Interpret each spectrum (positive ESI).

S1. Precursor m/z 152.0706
[65.0392, 16]; [88.0047, 240]; [88.0235, 33];
[92.0498, 20]; [93.0336, 16]; [97.0099, 251];
[100.0140, 23]; [106.0153, 19]; [107.0491, 16];
[110.0602, 885] (C6H8NO+); [111.0204, 134]; [111.0445, 23];
[115.9643, 52]; [129.0203, 28]; [133.9747, 27];
[134.0596, 29]; [138.9798, 17]; [152.0704, 999] (precursor)
Acetaminophen, CC(=O)Nc1ccc(O)cc1; C8H9NO2, [M+H]+. No standard was run. Retention 357 s.
Structure candidates for C8H9NO2 [M+H]+, most likely first: Acetaminophen, CC(=O)Nc1ccc(O)cc1 96%; other 4%

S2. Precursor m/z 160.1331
[55.0186, 72] (C3H3O+); [55.0550, 202] (C4H7+); [57.0707, 23] (C4H9+ (*CC(C)C));
[59.0500, 21] (C3H7O+); [68.0501, 38] (C4H6N+); [69.0341, 26] (C4H5O+);
[69.0704, 59] (C5H9+); [83.0860, 278] (C6H11+); [97.1015, 359] (C7H13+);
[107.0857, 52] (C8H11+); [118.0650, 49]; [124.1121, 223] (C8H14N+);
[125.0961, 213] (C8H13O+); [132.0807, 18]; [138.0340, 32];
[142.1225, 999] (C8H16NO+); [143.1064, 153] (C8H15O2+); [160.1329, 256] (precursor)
Level 2: Pregabalin | C8H17NO2 | [M+H]+ | CC(C)CC(CN)CC(=O)O Isomers are not excluded. Belongs to Organic acids and derivatives / Carboxylic acids and derivatives. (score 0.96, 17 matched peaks). Retention 298 s.

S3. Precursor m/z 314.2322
[57.0342, 16]; [60.0815, 101] (C3H10N+); [69.0705, 36];
[83.0860, 13]; [85.0289, 999] (C4H5O2+); [144.1018, 26];
[255.1585, 45]; [314.2318, 664] (precursor)
Lipid: CAR 10:1 (C17H31NO4, [M+H]+). The chain is known only by its carbons and double bonds. Retention 372 s.

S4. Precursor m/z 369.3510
[67.0550, 87] (C5H7+); [69.0706, 119] (C5H9+); [81.0704, 211] (C6H9+);
[95.0858, 162] (C7H11+); [105.0704, 89] (C8H9+); [107.0860, 114] (C8H11+);
[109.1014, 164] (C8H13+); [119.0858, 100] (C9H11+); [121.1016, 77] (C9H13+);
[123.1169, 77] (C9H15+); [133.1011, 85] (C10H13+); [135.1167, 133] (C10H15+);
[147.1166, 187] (C11H15+); [149.1322, 96] (C11H17+); [161.1325, 123] (C12H17+);
[210.0371, 200]; [221.1069, 181]; [369.3508, 999] (precursor)
Composition C27H45+; not identified further. Likely class: Steroids and steroid derivatives. Retention 384 s.

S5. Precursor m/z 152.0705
[65.0393, 14]; [88.0047, 174]; [92.0500, 20];
[93.0339, 14]; [97.0099, 157]; [100.0140, 20];
[101.0255, 15]; [106.0151, 15]; [110.0602, 875] (C6H8NO+);
[111.0204, 97]; [111.0442, 34]; [115.9642, 39];
[116.9714, 13]; [129.0206, 19]; [133.9748, 19];
[134.0599, 28]; [152.0703, 999] (precursor)
Acetaminophen, CC(=O)Nc1ccc(O)cc1; C8H9NO2, [M+H]+. No standard was run. Retention 346 s.
Structure candidates for C8H9NO2 [M+H]+, most likely first: Acetaminophen, CC(=O)Nc1ccc(O)cc1 96%; other 4%

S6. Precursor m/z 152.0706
[65.0393, 13]; [78.9996, 11]; [88.0047, 122];
[92.0499, 23]; [93.0338, 16]; [97.0100, 106];
[100.0142, 21]; [110.0602, 862] (C6H8NO+); [111.0205, 71];
[111.0442, 25]; [115.9642, 23]; [129.0207, 16];
[133.9748, 24]; [134.0596, 27]; [138.9803, 12];
[147.0308, 10]; [152.0704, 999] (precursor)
Acetaminophen, CC(=O)Nc1ccc(O)cc1; C8H9NO2, [M+H]+. No standard was run. Retention 339 s.
Structure candidates for C8H9NO2 [M+H]+, most likely first: Acetaminophen, CC(=O)Nc1ccc(O)cc1 96%; other 4%

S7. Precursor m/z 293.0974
[56.0501, 39] (C3H6N+); [60.0451, 39] (C2H6NO+); [74.0606, 103] (C3H8NO+);
[86.0604, 150] (C4H8NO+); [88.0397, 81] (C3H6NO2+); [102.0551, 63] (C4H8NO2+);
[104.0707, 20] (C4H10NO2+); [114.0551, 151] (C5H8NO2+); [132.0654, 723] (C5H10NO3+);
[134.0448, 12] (C4H8NO4+ (*N(CC(=O)O)CC(=O)O)); [160.0601, 999] (C6H10NO4+ (*CCN(CC(=O)O)CC(=O)O)); [247.0920, 33];
[293.0971, 434] (precursor)
Level 2: EDTA | C10H16N2O8 | [M+H]+ | O=C(O)CN(CCN(CC(=O)O)CC(=O)O)CC(=O)O. Compound class: Carboxylic acids and derivatives. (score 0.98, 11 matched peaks). Retention 318 s.

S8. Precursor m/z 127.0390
[53.0392, 39] (C4H5+); [53.9076, 12]; [55.0186, 119] (C3H3O+);
[55.0550, 16] (C4H7+); [57.0343, 221] (C3H5O+); [71.0497, 124] (C4H7O+);
[81.0339, 43] (C5H5O+); [81.0452, 34]; [81.0703, 47];
[82.0531, 16]; [82.0658, 13]; [85.0033, 13];
[85.0652, 13]; [99.0442, 43] (C5H7O2+); [109.0286, 19] (C6H5O2+);
[109.0478, 22]; [127.0389, 999] (precursor)
Composition C6H7O3+; not identified further. Retention 365 s.

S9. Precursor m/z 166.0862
[83.9303, 19]; [84.9601, 132]; [102.0221, 20];
[102.9705, 34]; [103.0545, 43] (C8H7+); [107.0492, 20];
[120.0809, 999] (C8H10N+); [131.0489, 32]; [138.0338, 14];
[142.9668, 163]; [143.9968, 12]; [148.0182, 15];
[149.0599, 16]; [166.0879, 45] (precursor)
Composition C9H12NO2+; not identified further. Retention 382 s.

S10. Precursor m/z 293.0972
[56.0502, 42] (C3H6N+); [56.9653, 32]; [60.0450, 36] (C2H6NO+);
[74.0606, 93] (C3H8NO+); [86.0604, 153] (C4H8NO+); [88.0397, 94] (C3H6NO2+);
[102.0552, 57] (C4H8NO2+); [104.0706, 16] (C4H10NO2+); [114.0550, 117] (C5H8NO2+);
[132.0654, 679] (C5H10NO3+); [137.0458, 13]; [160.0601, 999] (C6H10NO4+ (*CCN(CC(=O)O)CC(=O)O));
[197.0803, 23]; [229.0380, 13]; [247.0498, 46];
[247.0918, 30]; [293.0971, 423] (precursor)
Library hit: EDTA; C10H16N2O8; [M+H]+; O=C(O)CN(CCN(CC(=O)O)CC(=O)O)CC(=O)O. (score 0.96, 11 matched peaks). Retention 330 s.

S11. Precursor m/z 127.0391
[53.0393, 44] (C4H5+); [55.0186, 62] (C3H3O+); [57.0341, 16] (C3H5O+);
[67.0184, 8] (C4H3O+); [67.9355, 7]; [68.9977, 8] (C3HO2+);
[71.0497, 113] (C4H7O+); [81.0340, 61] (C5H5O+); [81.0453, 15];
[81.0704, 32]; [85.0289, 16] (C4H5O2+); [87.0082, 9] (C3H3O3+);
[99.0443, 155] (C5H7O2+); [99.0924, 8]; [109.0286, 39] (C6H5O2+);
[109.0479, 14]; [109.0647, 13]; [127.0389, 999] (precursor)
Composition C6H7O3+; not identified further. Likely class: Pyrans. Retention 300 s.

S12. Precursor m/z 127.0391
[53.0393, 42] (C4H5+); [55.0186, 114] (C3H3O+); [57.0342, 230] (C3H5O+);
[67.9353, 12]; [71.0498, 94] (C4H7O+); [81.0341, 40] (C5H5O+);
[81.0453, 38]; [81.0703, 43]; [82.0655, 15];
[85.0288, 28] (C4H5O2+); [85.0655, 21]; [99.0444, 44] (C5H7O2+);
[109.0287, 16] (C6H5O2+); [109.0480, 22]; [109.0648, 18];
[109.1008, 24]; [120.0241, 16]; [127.0391, 999] (precursor)
Composition C6H7O3+; not identified further. Retention 380 s.

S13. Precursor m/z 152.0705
[65.0393, 12]; [82.0658, 11]; [88.0047, 72];
[92.0498, 21]; [93.0339, 11]; [97.0098, 64];
[106.0649, 11]; [107.0492, 14]; [110.0602, 999] (C6H8NO+);
[111.0206, 16]; [111.0442, 24]; [115.9641, 15];
[129.0201, 16]; [134.0598, 135] (C8H8NO+); [152.0703, 992] (precursor)
Composition C8H10NO2+; not identified further. Possibly formed in the source. Retention 327 s.

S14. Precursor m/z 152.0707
[65.0393, 10]; [78.9994, 16]; [88.0047, 229];
[92.0499, 20]; [93.0337, 14]; [97.0099, 182];
[100.0140, 30]; [106.0148, 15]; [110.0602, 884] (C6H8NO+);
[111.0204, 127]; [111.0442, 24]; [115.9641, 49];
[124.0753, 18]; [129.0200, 23]; [133.9744, 28];
[134.0600, 45] (C8H8NO+); [138.9798, 18]; [152.0704, 999] (precursor)
Acetaminophen, CC(=O)Nc1ccc(O)cc1; C8H9NO2, [M+H]+. No standard was run. Retention 352 s.
Structure candidates for C8H9NO2 [M+H]+, most likely first: Acetaminophen, CC(=O)Nc1ccc(O)cc1 96%; other 4%

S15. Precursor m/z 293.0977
[56.0502, 45] (C3H6N+); [60.0451, 57] (C2H6NO+); [74.0607, 109] (C3H8NO+);
[86.0605, 148] (C4H8NO+); [88.0398, 98] (C3H6NO2+); [96.9478, 12];
[102.0554, 53] (C4H8NO2+); [104.0707, 16] (C4H10NO2+); [114.0551, 133] (C5H8NO2+);
[132.0655, 703] (C5H10NO3+); [160.0602, 999] (C6H10NO4+ (*CCN(CC(=O)O)CC(=O)O)); [247.0916, 31];
[293.0972, 385] (precursor)
Putatively EDTA (C10H16N2O8, [M+H]+): O=C(O)CN(CCN(CC(=O)O)CC(=O)O)CC(=O)O Stereochemistry is not determined. (Organic acids and derivatives > Carboxylic acids and derivatives). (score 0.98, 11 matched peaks). Retention 308 s.

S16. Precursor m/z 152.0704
[65.0393, 13] (C5H5+); [82.0655, 11] (C5H8N+); [88.0047, 57];
[92.0500, 19] (C6H6N+); [93.0338, 16] (C6H5O+); [97.0098, 51];
[110.0602, 920] (C6H8NO+); [111.0205, 24]; [111.0441, 30] (C6H7O2+);
[115.9642, 13]; [129.0203, 13]; [133.9745, 10];
[134.0599, 34] (C8H8NO+); [152.0703, 999] (precursor)
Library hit: Acetaminophen; C8H9NO2; [M+H]+; CC(=O)Nc1ccc(O)cc1. Ambiguous: 3-Acetamidophenol (CC(=O)Nc1cccc(O)c1) fits too. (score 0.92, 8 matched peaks). Retention 315 s.

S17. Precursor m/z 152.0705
[65.0394, 13] (C5H5+); [88.0047, 71]; [92.0498, 21] (C6H6N+);
[93.0337, 13] (C6H5O+); [97.0098, 77]; [110.0602, 901] (C6H8NO+);
[111.0205, 42]; [111.0440, 32] (C6H7O2+); [115.9643, 15];
[129.0205, 14]; [133.9746, 13]; [134.0598, 35] (C8H8NO+);
[152.0704, 999] (precursor)
[M+H]+, C8H9NO2, CC(=O)Nc1ccc(O)cc1, Acetaminophen [level 2] Could also be 3-Acetamidophenol (CC(=O)Nc1cccc(O)c1). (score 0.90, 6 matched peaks). Retention 321 s.

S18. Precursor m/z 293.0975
[56.0502, 51] (C3H6N+); [60.0451, 46] (C2H6NO+); [74.0607, 105] (C3H8NO+);
[86.0606, 173] (C4H8NO+); [88.0397, 113] (C3H6NO2+); [102.0552, 59] (C4H8NO2+);
[104.0708, 24] (C4H10NO2+); [114.0551, 151] (C5H8NO2+); [132.0654, 732] (C5H10NO3+);
[160.0602, 999] (C6H10NO4+ (*CCN(CC(=O)O)CC(=O)O)); [247.0923, 24] (C9H15N2O6+); [293.0973, 440] (precursor)
C10H16N2O8, seen as [M+H]+. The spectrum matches EDTA, C(=O)(O)CN(CCN(CC(=O)O)CC(=O)O)CC(=O)O (MSI level 2). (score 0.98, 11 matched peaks). Retention 302 s.

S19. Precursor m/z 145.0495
[53.0393, 58] (C4H5+); [55.0187, 33]; [57.0342, 57] (C3H5O+);
[58.0658, 27]; [62.9298, 34]; [71.0132, 21];
[71.0497, 275] (C4H7O+); [75.0266, 128]; [81.0340, 78] (C5H5O+);
[85.0288, 52] (C4H5O2+); [93.0370, 439]; [99.0444, 999] (C5H7O2+);
[102.0555, 28]; [118.0654, 22]; [121.9662, 232];
[122.0193, 99]; [127.0390, 275] (C6H7O3+); [145.0494, 177] (precursor)
Composition C6H9O4+; not identified further. Retention 299 s.

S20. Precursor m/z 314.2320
[57.0343, 20]; [60.0815, 106] (C3H10N+); [69.0705, 22];
[85.0289, 999] (C4H5O2+); [93.0703, 12]; [97.0652, 11];
[135.1168, 26] (C10H15+); [144.1015, 24]; [153.1270, 14] (C10H17O+);
[255.1585, 51]; [314.2318, 719] (precursor)
C17H32NO4, seen as [M]+: CAR 10:1. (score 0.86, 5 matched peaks). Retention 364 s.

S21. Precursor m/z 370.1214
[56.0503, 11]; [82.0657, 15]; [84.0813, 88] (C5H10N+);
[195.0913, 21]; [196.0755, 42]; [198.0367, 31];
[207.0913, 13]; [219.0912, 12]; [221.1069, 999] (C15H13N2+);
[228.0473, 20]; [247.1226, 87] (C17H15N2+); [269.0739, 22];
[276.1480, 13]; [322.1543, 238]; [324.1160, 23];
[370.1211, 895] (precursor)
Likely formula C19H19N3O3S ([M+H]+, ion C19H20N3O3S+). Likely class: Benzothiazepines. Retention 320 s.
Structure candidates for C19H19N3O3S [M+H]+, most likely first: O=C(O)CN1CCN(C2=Nc3ccccc3S(=O)c3ccccc32)CC1 (in silico) 22%; other 78%

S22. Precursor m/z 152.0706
[78.9995, 36]; [88.0047, 310]; [88.0234, 42];
[92.0499, 24]; [97.0099, 323]; [100.0145, 58];
[101.0254, 22]; [106.0043, 17]; [106.0151, 22];
[110.0602, 858] (C6H8NO+); [111.0205, 200]; [111.0442, 31];
[115.9640, 74]; [129.0206, 43]; [133.9747, 46];
[134.0598, 42] (C8H8NO+); [138.9796, 24]; [152.0704, 999] (precursor)
Acetaminophen, CC(=O)Nc1ccc(O)cc1; C8H9NO2, [M+H]+. No standard was run. Retention 381 s.
Structure candidates for C8H9NO2 [M+H]+, most likely first: Acetaminophen, CC(=O)Nc1ccc(O)cc1 96%; other 4%

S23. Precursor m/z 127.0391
[53.0393, 42] (C4H5+); [55.0186, 123] (C3H3O+); [55.0550, 17] (C4H7+);
[57.0342, 416] (C3H5O+); [69.0706, 16]; [71.0499, 126] (C4H7O+);
[81.0340, 38] (C5H5O+); [81.0452, 24]; [81.0529, 14];
[81.0703, 47]; [85.0289, 21] (C4H5O2+); [85.0654, 15];
[99.0445, 44] (C5H7O2+); [109.0287, 21] (C6H5O2+); [109.0481, 30];
[109.0649, 14]; [109.1015, 16]; [127.0390, 999] (precursor)
Composition C6H7O3+; not identified further. Retention 353 s.

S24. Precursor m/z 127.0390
[53.0393, 47] (C4H5+); [55.0186, 90] (C3H3O+); [55.0552, 12] (C4H7+);
[57.0343, 240] (C3H5O+); [71.0497, 122] (C4H7O+); [81.0340, 54] (C5H5O+);
[81.0452, 29]; [81.0704, 41]; [82.0529, 12];
[82.0656, 17]; [85.0653, 16]; [88.9553, 12];
[96.9503, 22]; [99.0444, 48] (C5H7O2+); [109.0287, 15] (C6H5O2+);
[109.0477, 17]; [120.0239, 20]; [127.0390, 999] (precursor)
Composition C6H7O3+; not identified further. Retention 387 s.

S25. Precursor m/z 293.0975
[56.0503, 68] (C3H6N+); [60.0450, 48] (C2H6NO+); [60.0815, 73];
[74.0606, 95] (C3H8NO+); [86.0606, 158] (C4H8NO+); [88.0397, 104] (C3H6NO2+);
[102.0552, 52] (C4H8NO2+); [114.0550, 124] (C5H8NO2+); [132.0654, 703] (C5H10NO3+);
[160.0602, 999] (C6H10NO4+ (*CCN(CC(=O)O)CC(=O)O)); [183.0497, 105]; [201.0602, 31];
[206.0650, 52]; [247.0917, 30]; [252.0173, 20];
[270.0273, 31]; [288.0388, 37]; [293.0972, 458] (precursor)
C10H16N2O8, seen as [M+H]+. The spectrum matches EDTA, O=C(O)CN(CCN(CC(=O)O)CC(=O)O)CC(=O)O (MSI level 2). Belongs to Carboxylic acids and derivatives. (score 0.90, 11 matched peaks). Retention 338 s.

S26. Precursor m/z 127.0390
[53.0392, 42] (C4H5+); [55.0186, 93] (C3H3O+); [55.0547, 17] (C4H7+);
[57.0342, 190] (C3H5O+); [67.0551, 18]; [69.0705, 31];
[71.0497, 118] (C4H7O+); [81.0339, 46] (C5H5O+); [81.0453, 27];
[81.0703, 59]; [85.0650, 15]; [99.0443, 41] (C5H7O2+);
[109.0288, 19] (C6H5O2+); [109.0478, 38]; [109.0650, 16];
[109.1013, 29]; [120.0232, 16]; [127.0388, 999] (precursor)
Composition C6H7O3+; not identified further. Retention 343 s.

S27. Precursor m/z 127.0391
[53.0393, 39] (C4H5+); [55.0187, 93] (C3H3O+); [57.0343, 270] (C3H5O+);
[60.9023, 12]; [63.0913, 12]; [71.0498, 101] (C4H7O+);
[81.0340, 29] (C5H5O+); [81.0452, 41]; [81.0704, 36];
[99.0444, 60] (C5H7O2+); [109.0285, 29] (C6H5O2+); [109.0480, 17];
[120.0240, 13]; [127.0389, 999] (precursor)
Composition C6H7O3+; not identified further. Retention 359 s.

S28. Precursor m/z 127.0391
[53.0393, 51] (C4H5+); [55.0186, 104] (C3H3O+); [57.0343, 211] (C3H5O+);
[71.0498, 107] (C4H7O+); [81.0341, 35] (C5H5O+); [81.0455, 20];
[81.0706, 35]; [82.0533, 17]; [85.0657, 15];
[99.0444, 46] (C5H7O2+); [103.9563, 13]; [109.0287, 20] (C6H5O2+);
[109.0481, 23]; [119.8894, 12]; [127.0391, 999] (precursor)
Composition C6H7O3+; not identified further. Retention 371 s.

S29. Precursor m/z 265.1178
[68.0910, 13]; [83.0609, 60] (C4H7N2+); [84.0449, 332] (C4H6NO+);
[91.0546, 257] (C7H7+ benzyl/tropylium); [96.9497, 11]; [101.0713, 40] (C4H9N2O+);
[102.0552, 16] (C4H8NO2+); [129.0657, 134] (C5H9N2O2+); [130.0498, 999] (C5H8NO3+ (*C(CCC(N)=O)C(=O)O));
[136.0755, 139] (C8H10NO+ (*NC(=O)Cc1ccccc1)); [147.0762, 107] (C5H11N2O3+ (*NC(CCC(N)=O)C(=O)O)); [219.1126, 16] (C12H15N2O2+);
[247.1069, 30]; [248.0912, 38]; [265.1171, 64] (precursor)
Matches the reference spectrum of Phenylacetylglutamine. Formula C13H16N2O4, ion [M+H]+, structure C(CC(N)=O)C(NC(=O)Cc1ccccc1)C(=O)O. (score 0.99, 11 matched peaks). Retention 310 s.

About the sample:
Organism or sample type: Homo sapiens
Study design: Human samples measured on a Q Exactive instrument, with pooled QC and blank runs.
This injection: method: Q Exactive
Title: data grenoble-08-06-2020-blabla
